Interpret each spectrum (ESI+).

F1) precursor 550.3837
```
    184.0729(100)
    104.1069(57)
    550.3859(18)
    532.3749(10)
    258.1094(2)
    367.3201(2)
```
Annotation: LPC 20:1, C28H56NO7P, [M+H]+; lysophosphatidylcholine by its class-specific fragments. Observed at 23.5 min.
Peak assignments: 550.3859 = C28H57NO7P+ (precursor) | 532.3749 = C28H55NO6P+ | 184.0729 = C5H15NO4P+ | 104.1069 = C5H14NO+

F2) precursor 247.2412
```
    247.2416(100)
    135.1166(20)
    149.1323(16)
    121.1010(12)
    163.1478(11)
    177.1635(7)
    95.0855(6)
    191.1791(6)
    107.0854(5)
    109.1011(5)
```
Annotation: Ion formula C18H31+; adduct and structure open. Observed at 23.9 min.
Peak assignments: 247.2416 = C18H31+ (precursor) | 191.1791 = C14H23+ | 177.1635 = C13H21+ | 163.1478 = C12H19+ | 149.1323 = C11H17+ | 135.1166 = C10H15+ | 121.1010 = C9H13+ | 109.1011 = C8H13+ | 107.0854 = C8H11+ | 95.0855 = C7H11+

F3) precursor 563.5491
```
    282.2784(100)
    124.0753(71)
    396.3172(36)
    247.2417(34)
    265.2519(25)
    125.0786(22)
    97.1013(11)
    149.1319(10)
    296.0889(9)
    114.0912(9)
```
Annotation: Ion formula C36H71N2O2+; adduct and structure open. Observed at 24.0 min.
Peak assignments: 282.2784 = C18H36NO+ | 265.2519 = C18H33O+ | 247.2417 = C18H31+ | 149.1319 = C11H17+ | 124.0753 = C7H10NO+ | 114.0912 = C6H12NO+ | 97.1013 = C7H13+

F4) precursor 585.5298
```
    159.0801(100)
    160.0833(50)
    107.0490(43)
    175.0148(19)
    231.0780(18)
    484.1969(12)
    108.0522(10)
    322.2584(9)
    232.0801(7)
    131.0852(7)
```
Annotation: Ion formula C36H70N2NaO2+; adduct and structure open. This ion alone may not settle the call. Observed at 24.1 min.
Peak assignments: 159.0801 = C11H11O+ | 131.0852 = C10H11+ | 107.0490 = C7H7O+

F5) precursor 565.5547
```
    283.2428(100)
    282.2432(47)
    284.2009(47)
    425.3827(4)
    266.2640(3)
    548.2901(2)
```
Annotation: No confident match or formula. Observed at 24.1 min.

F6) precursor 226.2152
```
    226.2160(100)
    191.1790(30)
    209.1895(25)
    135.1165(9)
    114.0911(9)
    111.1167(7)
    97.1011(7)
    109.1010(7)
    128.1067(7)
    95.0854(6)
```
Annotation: Ion formula C14H28NO+; adduct and structure open. Class: Fatty Acyls. Observed at 24.2 min.
Peak assignments: 226.2160 = C14H28NO+ (precursor) | 209.1895 = C14H25O+ | 191.1790 = C14H23+ | 128.1067 = C7H14NO+ | 114.0911 = C6H12NO+ | 111.1167 = C8H15+ | 109.1010 = C8H13+ | 97.1011 = C7H13+ | 95.0854 = C7H11+

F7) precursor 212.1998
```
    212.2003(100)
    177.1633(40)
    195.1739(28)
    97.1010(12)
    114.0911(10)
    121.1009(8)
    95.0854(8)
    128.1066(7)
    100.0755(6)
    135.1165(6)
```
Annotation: Level 3: related to the [M+H]+ ion of delta-Tridecalactone, CCCCCCCCC1CCCC(=O)O1, with +HN -O (-0.9840 Da). So [M+H]+ of C13H25NO. Probably O replaced by NH (such as acid to amide); the site is not known. The scaffold is a hypothesis. Observed at 24.2 min.
Peak assignments: 212.2003 = C13H26NO+ (precursor) | 195.1739 = C13H23O+ | 177.1633 = C13H21+ | 135.1165 = C10H15+ | 128.1066 = C7H14NO+ | 114.0911 = C6H12NO+ | 100.0755 = C5H10NO+ | 97.1010 = C7H13+ | 95.0854 = C7H11+

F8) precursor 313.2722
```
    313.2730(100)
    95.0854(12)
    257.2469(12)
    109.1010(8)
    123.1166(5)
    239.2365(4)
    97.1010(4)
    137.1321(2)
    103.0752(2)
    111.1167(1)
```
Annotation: Ion formula C19H37O3+; adduct and structure open. Class: Glycerolipids. Observed at 24.7 min.
Peak assignments: 313.2730 = C19H37O3+ (precursor) | 257.2469 = C16H33O2+ | 239.2365 = C16H31O+ | 137.1321 = C10H17+ | 123.1166 = C9H15+ | 111.1167 = C8H15+ | 109.1010 = C8H13+ | 103.0752 = C5H11O2+ | 97.1010 = C7H13+ | 95.0854 = C7H11+

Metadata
Sample origin: Mus musculus
Acquired on: LTQ Orbitrap Velos
Material: brain cortex
Extract: MPLEx chloroform/methanol, lipid phase
Strain: C57BL/6J
Treatment: wild-type West Nile virus
Time: 2 days
Method: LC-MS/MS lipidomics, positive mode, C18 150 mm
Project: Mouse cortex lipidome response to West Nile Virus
